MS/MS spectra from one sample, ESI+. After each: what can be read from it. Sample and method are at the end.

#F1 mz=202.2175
strong (>30%): 202.2173 [C12H28NO+ (precursor)]
medium (5-30%): 102.0922 [C5H12NO+] 184.2068 [C12H26N+]
weak (<5%): 85.0657 [C5H9O+] 85.1020 [C6H13+] 118.0659 128.9512 144.0446 146.0609 146.9616 160.0958 161.0715 174.1319 184.0767 185.2141
Result: Ion formula C12H28NO+; adduct and structure open. RT = 6.1 min.
Structure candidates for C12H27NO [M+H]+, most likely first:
  12-aminododecan-1-ol, NCCCCCCCCCCCCO, p=0.08
  1-aminododecan-2-ol, CCCCCCCCCCC(O)CN, p=0.04
  none of these, p=0.88

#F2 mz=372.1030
strong (>30%): 144.0450 [C9H6NO+] 183.0595 [C8H11N2OS+] 326.0970 [C17H16N3O2S+]
medium (5-30%): 105.0707 [C8H9+] 129.9963 [C4H4NO2S+] 145.0486 165.0489 [C8H9N2S+] 273.0338 [C13H9N2O3S+]
weak (<5%): 123.0816 308.0862 311.2777 372.1069 [C18H18N3O4S+ (precursor)]
Result: C18H18N3O4S+; most likely C18H17N3O4S as [M+H]+. No structure assigned. Likely class: Indoles and derivatives. RT = 6.1 min.
Structure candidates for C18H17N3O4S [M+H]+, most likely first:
  CC(C)C(NC(=O)c1csc(C(=O)c2c[nH]c3ccccc23)n1)C(=O)O (in silico), p=0.23
  none of these, p=0.77

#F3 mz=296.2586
strong (>30%): 81.0708 [C6H9+] 91.0551 [C7H7+] 93.0708 [C7H9+] 95.0864 [C7H11+] 109.1020 [C8H13+] 121.1019 [C9H13+] 127.1124 [C8H15O+] 135.1173 [C10H15+] 261.2226 [C18H29O+] 279.2329 [C18H31O2+] 296.2596 [C18H34NO2+ (precursor)]
medium (5-30%): 105.0708 [C8H9+] 107.0863 [C8H11+] 123.1176 [C9H15+] 133.1018 [C10H13+] 147.1174 [C11H15+] 169.1231 [C10H17O2+] 243.2116 [C18H27+]
Result: Ion formula C18H34NO2+; adduct and structure open. RT = 6.1 min

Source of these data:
Listed for the study as a whole: Epicoccum, Bacillus
Acquired on: Q Exactive
Preparation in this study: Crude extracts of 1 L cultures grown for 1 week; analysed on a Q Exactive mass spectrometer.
Material: crude extract of culture
Time: 1 week
Title: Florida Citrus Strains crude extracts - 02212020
Keywords: citrus
Repository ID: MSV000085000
